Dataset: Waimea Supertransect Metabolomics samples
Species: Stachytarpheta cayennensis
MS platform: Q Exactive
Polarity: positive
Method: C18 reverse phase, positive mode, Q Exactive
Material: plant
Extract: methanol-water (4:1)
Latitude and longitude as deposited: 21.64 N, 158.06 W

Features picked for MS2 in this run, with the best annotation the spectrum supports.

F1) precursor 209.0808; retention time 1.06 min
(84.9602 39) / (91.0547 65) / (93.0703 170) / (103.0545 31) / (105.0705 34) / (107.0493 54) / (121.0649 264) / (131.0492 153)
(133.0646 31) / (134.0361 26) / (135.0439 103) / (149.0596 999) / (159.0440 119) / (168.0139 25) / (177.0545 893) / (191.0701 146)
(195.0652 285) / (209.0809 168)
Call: Composition C11H13O4+; not identified further. (p = 1.00).
Assigned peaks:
  m/z 209.0809 precursor
  m/z 195.0652 C10H11O4+ loss of CH2
  m/z 191.0701 C11H11O3+ loss of H2O
  m/z 177.0545 C10H9O3+ loss of CH4O
  m/z 159.0440 C10H7O2+ loss of CH6O2
  m/z 149.0596 C9H9O2+ loss of C2H4O2
  m/z 135.0439 C8H7O2+ loss of C3H6O2
  m/z 131.0492 C9H7O+ loss of C2H6O3
  m/z 121.0649 C8H9O+ loss of C3H4O3
  m/z 107.0493 C7H7O+ loss of C4H6O3
  m/z 93.0703 C7H9+ loss of C4H4O4
  m/z 91.0547 C7H7+ loss of C4H6O4

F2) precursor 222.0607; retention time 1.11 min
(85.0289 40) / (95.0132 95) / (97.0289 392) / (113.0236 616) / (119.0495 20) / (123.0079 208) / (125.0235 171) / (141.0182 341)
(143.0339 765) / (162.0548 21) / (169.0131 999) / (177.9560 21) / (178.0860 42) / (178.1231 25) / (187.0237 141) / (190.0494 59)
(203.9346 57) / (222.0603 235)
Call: Likely formula C7H8O7 ([M+NH4]+, ion C7H12NO7+). (p = 0.97).
Assigned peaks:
  m/z 222.0603 precursor
  m/z 187.0237 C7H7O6+ loss of H2O + NH3
  m/z 169.0131 C7H5O5+ loss of 2 H2O + NH3
  m/z 143.0339 C6H7O4+ loss of CH5NO3
  m/z 141.0182 C6H5O4+ loss of CH7NO3
  m/z 125.0235 C6H5O3+ loss of CH7NO4
  m/z 113.0236 C5H5O3+ loss of C2H7NO4
  m/z 97.0289 C5H5O2+ loss of C2H7NO5
  m/z 95.0132 C5H3O2+ loss of C2H9NO5
  m/z 85.0289 C4H5O2+ loss of C3H7NO5

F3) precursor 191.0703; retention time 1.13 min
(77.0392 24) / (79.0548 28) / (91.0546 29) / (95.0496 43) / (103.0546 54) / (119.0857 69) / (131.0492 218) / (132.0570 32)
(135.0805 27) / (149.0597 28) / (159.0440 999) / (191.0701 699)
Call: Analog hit: Sinapyl alcohol | COc1cc(C=CCO)cc(OC)c1O | [M+H-H2O]+ | delta -2.0157 | -H2. Ion formula C11H11O3+. The link is tentative.
Assigned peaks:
  m/z 191.0701 precursor
  m/z 159.0440 C10H7O2+ loss of CH4O
  m/z 149.0597 C9H9O2+ loss of C2H2O
  m/z 135.0805 C9H11O+ loss of C2O2
  m/z 131.0492 C9H7O+ loss of C2H4O2
  m/z 119.0857 C9H11+ loss of C2O3
  m/z 103.0546 C8H7+ loss of C3H4O3
  m/z 95.0496 C6H7O+ loss of C5H4O2
  m/z 91.0546 C7H7+ loss of C4H4O3
  m/z 79.0548 C6H7+ loss of C5H4O3
  m/z 77.0392 C6H5+ loss of C5H6O3

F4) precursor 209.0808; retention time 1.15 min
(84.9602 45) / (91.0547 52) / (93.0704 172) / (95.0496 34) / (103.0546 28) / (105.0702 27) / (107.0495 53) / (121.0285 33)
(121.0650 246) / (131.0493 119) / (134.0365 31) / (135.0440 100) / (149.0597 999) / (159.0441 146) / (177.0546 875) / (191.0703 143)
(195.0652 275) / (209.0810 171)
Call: Composition C11H13O4+; not identified further. (p = 1.00).
Assigned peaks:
  m/z 209.0810 precursor
  m/z 195.0652 C10H11O4+ loss of CH2
  m/z 191.0703 C11H11O3+ loss of H2O
  m/z 177.0546 C10H9O3+ loss of CH4O
  m/z 159.0441 C10H7O2+ loss of CH6O2
  m/z 149.0597 C9H9O2+ loss of C2H4O2
  m/z 135.0440 C8H7O2+ loss of C3H6O2
  m/z 131.0493 C9H7O+ loss of C2H6O3
  m/z 121.0650 C8H9O+ loss of C3H4O3
  m/z 107.0495 C7H7O+ loss of C4H6O3
  m/z 93.0704 C7H9+ loss of C4H4O4
  m/z 91.0547 C7H7+ loss of C4H6O4

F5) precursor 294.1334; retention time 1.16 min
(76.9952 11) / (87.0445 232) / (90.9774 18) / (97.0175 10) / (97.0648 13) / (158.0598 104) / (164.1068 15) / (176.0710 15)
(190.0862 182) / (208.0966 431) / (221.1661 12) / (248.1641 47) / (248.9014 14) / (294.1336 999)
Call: Composition C15H20NO5+; not identified further. (p = 0.98).
Assigned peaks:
  m/z 294.1336 precursor
  m/z 208.0966 C11H14NO3+ loss of C4H6O2
  m/z 190.0862 C11H12NO2+ loss of C4H8O3
  m/z 158.0598 C10H8NO+ loss of C5H12O4
  m/z 87.0445 C4H7O2+

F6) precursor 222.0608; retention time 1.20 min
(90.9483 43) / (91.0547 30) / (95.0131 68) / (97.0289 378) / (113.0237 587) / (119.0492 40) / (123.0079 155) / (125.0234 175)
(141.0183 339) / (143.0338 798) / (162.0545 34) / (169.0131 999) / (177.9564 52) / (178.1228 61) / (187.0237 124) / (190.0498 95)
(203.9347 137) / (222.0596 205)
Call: Likely formula C7H8O7 ([M+NH4]+, ion C7H12NO7+). (p = 0.97).
Assigned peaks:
  m/z 222.0596 precursor
  m/z 187.0237 C7H7O6+ loss of H2O + NH3
  m/z 169.0131 C7H5O5+ loss of 2 H2O + NH3
  m/z 143.0338 C6H7O4+ loss of CH5NO3
  m/z 141.0183 C6H5O4+ loss of CH7NO3
  m/z 125.0234 C6H5O3+ loss of CH7NO4
  m/z 113.0237 C5H5O3+ loss of C2H7NO4
  m/z 97.0289 C5H5O2+ loss of C2H7NO5
  m/z 95.0131 C5H3O2+ loss of C2H9NO5

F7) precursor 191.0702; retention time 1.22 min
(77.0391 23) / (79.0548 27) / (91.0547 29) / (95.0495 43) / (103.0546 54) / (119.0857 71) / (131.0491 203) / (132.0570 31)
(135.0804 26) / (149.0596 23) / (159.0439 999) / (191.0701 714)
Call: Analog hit: Sinapyl alcohol | COc1cc(C=CCO)cc(OC)c1O | [M+H-H2O]+ | delta -2.0157 | -H2. Ion formula C11H11O3+. The scaffold is a hypothesis.
Assigned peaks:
  m/z 191.0701 precursor
  m/z 159.0439 C10H7O2+ loss of CH4O
  m/z 149.0596 C9H9O2+ loss of C2H2O
  m/z 135.0804 C9H11O+ loss of C2O2
  m/z 131.0491 C9H7O+ loss of C2H4O2
  m/z 119.0857 C9H11+ loss of C2O3
  m/z 103.0546 C8H7+ loss of C3H4O3
  m/z 95.0495 C6H7O+ loss of C5H4O2
  m/z 91.0547 C7H7+ loss of C4H4O3
  m/z 79.0548 C6H7+ loss of C5H4O3
  m/z 77.0391 C6H5+ loss of C5H6O3

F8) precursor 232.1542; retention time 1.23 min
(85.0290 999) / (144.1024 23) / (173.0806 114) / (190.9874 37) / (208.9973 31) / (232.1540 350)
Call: Fragments are those of a acylcarnitine. Mass fits CAR 4:0, C11H21NO4, as [M+H]+. Branching and the place of the chain on the backbone are not determined.
Assigned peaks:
  m/z 232.1540 precursor
  m/z 173.0806 C8H13O4+ loss of C3H9N
  m/z 85.0290 C4H5O2+ loss of C7H17NO2

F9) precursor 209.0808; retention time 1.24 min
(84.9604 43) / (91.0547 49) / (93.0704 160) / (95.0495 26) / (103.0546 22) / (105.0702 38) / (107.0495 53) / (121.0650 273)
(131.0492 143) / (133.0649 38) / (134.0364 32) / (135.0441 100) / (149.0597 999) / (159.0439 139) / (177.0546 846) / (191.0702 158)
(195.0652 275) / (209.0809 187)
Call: Composition C11H13O4+; not identified further. (p = 1.00).
Assigned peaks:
  m/z 209.0809 precursor
  m/z 195.0652 C10H11O4+ loss of CH2
  m/z 191.0702 C11H11O3+ loss of H2O
  m/z 177.0546 C10H9O3+ loss of CH4O
  m/z 159.0439 C10H7O2+ loss of CH6O2
  m/z 149.0597 C9H9O2+ loss of C2H4O2
  m/z 135.0441 C8H7O2+ loss of C3H6O2
  m/z 131.0492 C9H7O+ loss of C2H6O3
  m/z 121.0650 C8H9O+ loss of C3H4O3
  m/z 107.0495 C7H7O+ loss of C4H6O3
  m/z 93.0704 C7H9+ loss of C4H4O4
  m/z 91.0547 C7H7+ loss of C4H6O4

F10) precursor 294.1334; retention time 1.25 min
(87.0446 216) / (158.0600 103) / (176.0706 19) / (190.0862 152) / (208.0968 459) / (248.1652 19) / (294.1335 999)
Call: Composition C15H20NO5+; not identified further. (p = 0.98).
Assigned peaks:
  m/z 294.1335 precursor
  m/z 208.0968 C11H14NO3+ loss of C4H6O2
  m/z 190.0862 C11H12NO2+ loss of C4H8O3
  m/z 176.0706 C10H10NO2+ loss of C5H10O3
  m/z 158.0600 C10H8NO+ loss of C5H12O4
  m/z 87.0446 C4H7O2+

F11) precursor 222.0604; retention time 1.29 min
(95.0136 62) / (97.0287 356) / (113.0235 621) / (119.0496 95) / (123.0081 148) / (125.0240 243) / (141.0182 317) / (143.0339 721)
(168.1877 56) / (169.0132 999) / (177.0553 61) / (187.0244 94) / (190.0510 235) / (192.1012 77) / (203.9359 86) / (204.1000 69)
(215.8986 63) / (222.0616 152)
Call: Likely formula C7H8O7 ([M+NH4]+, ion C7H12NO7+). (p = 0.97).
Assigned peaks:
  m/z 222.0616 precursor
  m/z 187.0244 C7H7O6+ loss of H2O + NH3
  m/z 169.0132 C7H5O5+ loss of 2 H2O + NH3
  m/z 143.0339 C6H7O4+ loss of CH5NO3
  m/z 141.0182 C6H5O4+ loss of CH7NO3
  m/z 125.0240 C6H5O3+ loss of CH7NO4
  m/z 113.0235 C5H5O3+ loss of C2H7NO4
  m/z 97.0287 C5H5O2+ loss of C2H7NO5
  m/z 95.0136 C5H3O2+ loss of C2H9NO5

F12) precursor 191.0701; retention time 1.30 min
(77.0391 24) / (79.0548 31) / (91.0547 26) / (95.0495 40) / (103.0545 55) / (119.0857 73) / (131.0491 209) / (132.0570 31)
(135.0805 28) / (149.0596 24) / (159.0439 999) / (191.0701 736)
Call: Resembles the [M+H-H2O]+ spectrum of Sinapyl alcohol (COc1cc(C=CCO)cc(OC)c1O, m/z 193.0859); the precursor differs by -H2. Ion formula C11H11O3+. The link is tentative.
Assigned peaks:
  m/z 191.0701 precursor
  m/z 159.0439 C10H7O2+ loss of CH4O
  m/z 149.0596 C9H9O2+ loss of C2H2O
  m/z 135.0805 C9H11O+ loss of C2O2
  m/z 131.0491 C9H7O+ loss of C2H4O2
  m/z 119.0857 C9H11+ loss of C2O3
  m/z 103.0545 C8H7+ loss of C3H4O3
  m/z 95.0495 C6H7O+ loss of C5H4O2
  m/z 91.0547 C7H7+ loss of C4H4O3
  m/z 79.0548 C6H7+ loss of C5H4O3
  m/z 77.0391 C6H5+ loss of C5H6O3

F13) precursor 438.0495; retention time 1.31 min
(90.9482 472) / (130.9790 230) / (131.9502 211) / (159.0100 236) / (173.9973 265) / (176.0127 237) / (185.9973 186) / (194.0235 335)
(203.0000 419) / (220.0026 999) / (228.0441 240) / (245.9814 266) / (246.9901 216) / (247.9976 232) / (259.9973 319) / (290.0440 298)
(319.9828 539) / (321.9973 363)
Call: Unknown.

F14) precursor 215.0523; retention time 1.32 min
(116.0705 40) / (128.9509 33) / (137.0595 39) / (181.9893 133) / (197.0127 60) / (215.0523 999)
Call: No confident match or formula.

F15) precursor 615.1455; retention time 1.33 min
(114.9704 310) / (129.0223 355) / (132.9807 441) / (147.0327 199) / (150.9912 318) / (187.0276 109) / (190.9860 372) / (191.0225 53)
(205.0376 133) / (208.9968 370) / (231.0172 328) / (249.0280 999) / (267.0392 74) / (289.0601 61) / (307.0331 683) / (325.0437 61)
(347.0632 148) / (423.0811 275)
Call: Unknown.

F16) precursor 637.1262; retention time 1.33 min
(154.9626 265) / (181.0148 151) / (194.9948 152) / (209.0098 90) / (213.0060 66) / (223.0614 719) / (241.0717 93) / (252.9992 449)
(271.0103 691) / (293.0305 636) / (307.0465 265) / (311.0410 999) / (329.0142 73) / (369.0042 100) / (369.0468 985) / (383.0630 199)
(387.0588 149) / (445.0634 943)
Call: No annotation.

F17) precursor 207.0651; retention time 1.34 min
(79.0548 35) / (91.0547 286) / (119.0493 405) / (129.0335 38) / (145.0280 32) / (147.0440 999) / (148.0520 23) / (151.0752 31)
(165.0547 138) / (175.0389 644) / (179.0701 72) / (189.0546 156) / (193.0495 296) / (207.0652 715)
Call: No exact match. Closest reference: chlamydospordiol, COc1cc(=O)oc(C(C)C(C)O)c1CO ([M+H-2H2O]+ 193.0859), shifted by +13.9793 (+O -H2). Ion formula C11H11O4+. Treat the relationship as a lead only.
Assigned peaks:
  m/z 207.0652 precursor
  m/z 193.0495 C10H9O4+ loss of CH2
  m/z 179.0701 C10H11O3+ loss of CO
  m/z 175.0389 C10H7O3+ loss of CH4O
  m/z 165.0547 C9H9O3+ loss of C2H2O
  m/z 151.0752 C9H11O2+ loss of C2O2
  m/z 147.0440 C9H7O2+ loss of C2H4O2
  m/z 119.0493 C8H7O+ loss of C3H4O3
  m/z 91.0547 C7H7+ loss of C4H4O4
  m/z 79.0548 C6H7+ loss of C5H4O4

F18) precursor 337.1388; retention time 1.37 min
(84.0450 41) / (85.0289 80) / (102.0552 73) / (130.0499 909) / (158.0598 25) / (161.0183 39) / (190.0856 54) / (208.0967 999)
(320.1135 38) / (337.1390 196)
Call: Tentative composition C16H21N2O6+. Class: Carboxylic acids and derivatives. (p = 0.81).
Assigned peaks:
  m/z 337.1390 precursor
  m/z 208.0967 C11H14NO3+ loss of C5H7NO3
  m/z 190.0856 C11H12NO2+ loss of C5H9NO4
  m/z 130.0499 C5H8NO3+
  m/z 102.0552 C4H8NO2+
  m/z 85.0289 C4H5O2+
  m/z 84.0450 C4H6NO+

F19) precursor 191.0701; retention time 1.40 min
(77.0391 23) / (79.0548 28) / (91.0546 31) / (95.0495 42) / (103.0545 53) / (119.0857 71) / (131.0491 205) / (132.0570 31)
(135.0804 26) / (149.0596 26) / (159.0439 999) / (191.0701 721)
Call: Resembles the [M+H-H2O]+ spectrum of Sinapyl alcohol (COc1cc(C=CCO)cc(OC)c1O, m/z 193.0859); the precursor differs by -H2. Ion formula C11H11O3+. Treat the relationship as a lead only.
Assigned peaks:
  m/z 191.0701 precursor
  m/z 159.0439 C10H7O2+ loss of CH4O
  m/z 149.0596 C9H9O2+ loss of C2H2O
  m/z 135.0804 C9H11O+ loss of C2O2
  m/z 131.0491 C9H7O+ loss of C2H4O2
  m/z 119.0857 C9H11+ loss of C2O3
  m/z 103.0545 C8H7+ loss of C3H4O3
  m/z 95.0495 C6H7O+ loss of C5H4O2
  m/z 91.0546 C7H7+ loss of C4H4O3
  m/z 79.0548 C6H7+ loss of C5H4O3
  m/z 77.0391 C6H5+ loss of C5H6O3

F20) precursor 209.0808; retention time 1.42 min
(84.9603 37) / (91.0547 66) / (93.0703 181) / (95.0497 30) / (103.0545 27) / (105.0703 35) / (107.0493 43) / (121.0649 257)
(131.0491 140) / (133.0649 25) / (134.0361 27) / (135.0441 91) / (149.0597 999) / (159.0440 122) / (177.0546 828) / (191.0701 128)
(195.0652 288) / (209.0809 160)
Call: Composition C11H13O4+; not identified further. (p = 1.00).
Assigned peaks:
  m/z 209.0809 precursor
  m/z 195.0652 C10H11O4+ loss of CH2
  m/z 191.0701 C11H11O3+ loss of H2O
  m/z 177.0546 C10H9O3+ loss of CH4O
  m/z 159.0440 C10H7O2+ loss of CH6O2
  m/z 149.0597 C9H9O2+ loss of C2H4O2
  m/z 135.0441 C8H7O2+ loss of C3H6O2
  m/z 131.0491 C9H7O+ loss of C2H6O3
  m/z 121.0649 C8H9O+ loss of C3H4O3
  m/z 107.0493 C7H7O+ loss of C4H6O3
  m/z 93.0703 C7H9+ loss of C4H4O4
  m/z 91.0547 C7H7+ loss of C4H6O4

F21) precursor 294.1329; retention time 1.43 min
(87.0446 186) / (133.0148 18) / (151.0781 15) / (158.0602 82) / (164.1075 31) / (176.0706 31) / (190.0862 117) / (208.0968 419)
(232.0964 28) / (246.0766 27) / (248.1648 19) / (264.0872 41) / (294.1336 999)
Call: Composition C15H20NO5+; not identified further. (p = 0.98).
Assigned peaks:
  m/z 294.1336 precursor
  m/z 264.0872 C13H14NO5+ loss of C2H6
  m/z 246.0766 C13H12NO4+ loss of C2H8O
  m/z 232.0964 C13H14NO3+ loss of C2H6O2
  m/z 208.0968 C11H14NO3+ loss of C4H6O2
  m/z 190.0862 C11H12NO2+ loss of C4H8O3
  m/z 176.0706 C10H10NO2+ loss of C5H10O3
  m/z 164.1075 C10H14NO+ loss of C5H6O4
  m/z 158.0602 C10H8NO+ loss of C5H12O4
  m/z 87.0446 C4H7O2+

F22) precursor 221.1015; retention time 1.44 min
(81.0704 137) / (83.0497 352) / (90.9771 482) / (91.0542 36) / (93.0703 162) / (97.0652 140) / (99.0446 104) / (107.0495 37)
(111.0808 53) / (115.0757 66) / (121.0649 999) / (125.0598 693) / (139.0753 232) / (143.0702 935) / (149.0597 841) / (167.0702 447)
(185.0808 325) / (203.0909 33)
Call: Likely formula C9H16O6 ([M+H]+, ion C9H17O6+). (p = 0.99).
Assigned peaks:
  m/z 185.0808 C9H13O4+ loss of 2 H2O
  m/z 167.0702 C9H11O3+ loss of 3 H2O
  m/z 149.0597 C9H9O2+ loss of H8O4
  m/z 143.0702 C7H11O3+ loss of C2H6O3
  m/z 139.0753 C8H11O2+ loss of CH6O4
  m/z 125.0598 C7H9O2+ loss of C2H8O4
  m/z 121.0649 C8H9O+ loss of CH8O5
  m/z 115.0757 C6H11O2+ loss of C3H6O4
  m/z 111.0808 C7H11O+ loss of C2H6O5
  m/z 99.0446 C5H7O2+ loss of C4H10O4
  m/z 97.0652 C6H9O+ loss of C3H8O5
  m/z 93.0703 C7H9+ loss of C2H8O6
  m/z 83.0497 C5H7O+ loss of C4H10O5
  m/z 81.0704 C6H9+ loss of C3H8O6
Structure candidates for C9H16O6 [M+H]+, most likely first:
  3,7-dihydroxynonanedioic acid, O=C(O)CC(O)CCCC(O)CC(=O)O, p=19%
  3,5-dihydroxynonanedioic acid, O=C(O)CCCC(O)CC(O)CC(=O)O, p=17%
  none of these, p=64%

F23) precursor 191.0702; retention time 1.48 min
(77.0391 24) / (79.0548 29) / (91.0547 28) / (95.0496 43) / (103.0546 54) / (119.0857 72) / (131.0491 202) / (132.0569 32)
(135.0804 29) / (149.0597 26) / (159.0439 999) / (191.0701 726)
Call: Level 3: related to the [M+H-H2O]+ ion of Sinapyl alcohol, COc1cc(C=CCO)cc(OC)c1O, with -H2 (-2.0157 Da). Ion formula C11H11O3+. The formula is firmer than the structure.
Assigned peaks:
  m/z 191.0701 precursor
  m/z 159.0439 C10H7O2+ loss of CH4O
  m/z 149.0597 C9H9O2+ loss of C2H2O
  m/z 135.0804 C9H11O+ loss of C2O2
  m/z 131.0491 C9H7O+ loss of C2H4O2
  m/z 119.0857 C9H11+ loss of C2O3
  m/z 103.0546 C8H7+ loss of C3H4O3
  m/z 95.0496 C6H7O+ loss of C5H4O2
  m/z 91.0547 C7H7+ loss of C4H4O3
  m/z 79.0548 C6H7+ loss of C5H4O3
  m/z 77.0391 C6H5+ loss of C5H6O3

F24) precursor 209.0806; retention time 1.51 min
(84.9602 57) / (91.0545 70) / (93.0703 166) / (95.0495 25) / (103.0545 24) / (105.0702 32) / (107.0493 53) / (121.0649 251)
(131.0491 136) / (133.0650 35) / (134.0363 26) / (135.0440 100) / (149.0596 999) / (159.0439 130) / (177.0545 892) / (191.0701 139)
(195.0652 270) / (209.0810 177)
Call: Composition C11H13O4+; not identified further. (p = 1.00).
Assigned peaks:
  m/z 209.0810 precursor
  m/z 195.0652 C10H11O4+ loss of CH2
  m/z 191.0701 C11H11O3+ loss of H2O
  m/z 177.0545 C10H9O3+ loss of CH4O
  m/z 159.0439 C10H7O2+ loss of CH6O2
  m/z 149.0596 C9H9O2+ loss of C2H4O2
  m/z 135.0440 C8H7O2+ loss of C3H6O2
  m/z 131.0491 C9H7O+ loss of C2H6O3
  m/z 121.0649 C8H9O+ loss of C3H4O3
  m/z 107.0493 C7H7O+ loss of C4H6O3
  m/z 93.0703 C7H9+ loss of C4H4O4
  m/z 91.0545 C7H7+ loss of C4H6O4

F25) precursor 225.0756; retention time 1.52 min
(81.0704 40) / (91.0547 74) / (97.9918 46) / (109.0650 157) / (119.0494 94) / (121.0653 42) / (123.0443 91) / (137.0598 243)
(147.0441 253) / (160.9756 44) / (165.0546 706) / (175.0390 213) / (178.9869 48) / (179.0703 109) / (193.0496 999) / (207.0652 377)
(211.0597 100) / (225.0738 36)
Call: Likely formula C11H12O5 ([M+H]+, ion C11H13O5+). (p = 0.86).
Assigned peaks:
  m/z 225.0738 precursor
  m/z 211.0597 C10H11O5+ loss of CH2
  m/z 207.0652 C11H11O4+ loss of H2O
  m/z 193.0496 C10H9O4+ loss of CH4O
  m/z 179.0703 C10H11O3+ loss of CH2O2
  m/z 175.0390 C10H7O3+ loss of CH6O2
  m/z 165.0546 C9H9O3+ loss of C2H4O2
  m/z 147.0441 C9H7O2+ loss of C2H6O3
  m/z 137.0598 C8H9O2+ loss of C3H4O3
  m/z 123.0443 C7H7O2+ loss of C4H6O3
  m/z 121.0653 C8H9O+ loss of C3H4O4
  m/z 119.0494 C8H7O+ loss of C3H6O4
  m/z 109.0650 C7H9O+ loss of C4H4O4
  m/z 91.0547 C7H7+ loss of C4H6O5
  m/z 81.0704 C6H9+ loss of C5H4O5
Structure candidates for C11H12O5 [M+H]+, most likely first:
  COC1OC(=O)c2c(O)c(C)c(O)c(C)c21 (in silico), p=7%
  COC(=O)C1=COC2OCC34OC3CC1C24, p=6%
  COC(=O)c1c(C)cc(=O)c(O)c(O)c1C, p=4%
  none of these, p=83%

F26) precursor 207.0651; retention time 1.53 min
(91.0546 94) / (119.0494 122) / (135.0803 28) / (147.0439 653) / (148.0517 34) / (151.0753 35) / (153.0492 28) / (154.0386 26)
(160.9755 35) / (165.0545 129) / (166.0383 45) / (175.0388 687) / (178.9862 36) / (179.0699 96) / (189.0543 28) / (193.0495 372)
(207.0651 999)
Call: Composition C11H11O4+; not identified further. (p = 1.00).
Assigned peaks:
  m/z 207.0651 precursor
  m/z 193.0495 C10H9O4+ loss of CH2
  m/z 189.0543 C11H9O3+ loss of H2O
  m/z 179.0699 C10H11O3+ loss of CO
  m/z 175.0388 C10H7O3+ loss of CH4O
  m/z 165.0545 C9H9O3+ loss of C2H2O
  m/z 151.0753 C9H11O2+ loss of C2O2
  m/z 147.0439 C9H7O2+ loss of C2H4O2
  m/z 135.0803 C9H11O+ loss of C2O3
  m/z 119.0494 C8H7O+ loss of C3H4O3
  m/z 91.0546 C7H7+ loss of C4H4O4

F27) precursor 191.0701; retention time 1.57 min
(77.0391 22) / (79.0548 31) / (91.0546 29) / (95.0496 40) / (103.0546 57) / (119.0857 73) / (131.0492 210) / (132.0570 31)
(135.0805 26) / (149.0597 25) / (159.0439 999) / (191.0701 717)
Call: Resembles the [M+H-H2O]+ spectrum of Sinapyl alcohol (COc1cc(C=CCO)cc(OC)c1O, m/z 193.0859); the precursor differs by -H2. Ion formula C11H11O3+. Treat the relationship as a lead only.
Assigned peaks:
  m/z 191.0701 precursor
  m/z 159.0439 C10H7O2+ loss of CH4O
  m/z 149.0597 C9H9O2+ loss of C2H2O
  m/z 135.0805 C9H11O+ loss of C2O2
  m/z 131.0492 C9H7O+ loss of C2H4O2
  m/z 119.0857 C9H11+ loss of C2O3
  m/z 103.0546 C8H7+ loss of C3H4O3
  m/z 95.0496 C6H7O+ loss of C5H4O2
  m/z 91.0546 C7H7+ loss of C4H4O3
  m/z 79.0548 C6H7+ loss of C5H4O3
  m/z 77.0391 C6H5+ loss of C5H6O3

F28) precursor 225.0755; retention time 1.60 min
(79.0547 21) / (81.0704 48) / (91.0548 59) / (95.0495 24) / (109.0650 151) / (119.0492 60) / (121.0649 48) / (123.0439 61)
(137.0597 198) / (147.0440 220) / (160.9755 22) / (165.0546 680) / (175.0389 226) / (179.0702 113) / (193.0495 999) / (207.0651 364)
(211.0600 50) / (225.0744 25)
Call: Composition C11H13O5+; not identified further. (p = 1.00).
Assigned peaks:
  m/z 225.0744 precursor
  m/z 211.0600 C10H11O5+ loss of CH2
  m/z 207.0651 C11H11O4+ loss of H2O
  m/z 193.0495 C10H9O4+ loss of CH4O
  m/z 179.0702 C10H11O3+ loss of CH2O2
  m/z 175.0389 C10H7O3+ loss of CH6O2
  m/z 165.0546 C9H9O3+ loss of C2H4O2
  m/z 147.0440 C9H7O2+ loss of C2H6O3
  m/z 137.0597 C8H9O2+ loss of C3H4O3
  m/z 123.0439 C7H7O2+ loss of C4H6O3
  m/z 121.0649 C8H9O+ loss of C3H4O4
  m/z 119.0492 C8H7O+ loss of C3H6O4
  m/z 109.0650 C7H9O+ loss of C4H4O4
  m/z 91.0548 C7H7+ loss of C4H6O5
  m/z 81.0704 C6H9+ loss of C5H4O5

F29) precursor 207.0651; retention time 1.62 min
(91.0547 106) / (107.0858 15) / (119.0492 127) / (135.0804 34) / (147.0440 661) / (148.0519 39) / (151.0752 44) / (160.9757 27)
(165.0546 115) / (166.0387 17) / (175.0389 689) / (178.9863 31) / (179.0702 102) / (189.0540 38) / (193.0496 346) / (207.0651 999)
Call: Composition C11H11O4+; not identified further. (p = 1.00).
Assigned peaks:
  m/z 207.0651 precursor
  m/z 193.0496 C10H9O4+ loss of CH2
  m/z 189.0540 C11H9O3+ loss of H2O
  m/z 179.0702 C10H11O3+ loss of CO
  m/z 175.0389 C10H7O3+ loss of CH4O
  m/z 165.0546 C9H9O3+ loss of C2H2O
  m/z 151.0752 C9H11O2+ loss of C2O2
  m/z 147.0440 C9H7O2+ loss of C2H4O2
  m/z 135.0804 C9H11O+ loss of C2O3
  m/z 119.0492 C8H7O+ loss of C3H4O3
  m/z 91.0547 C7H7+ loss of C4H4O4
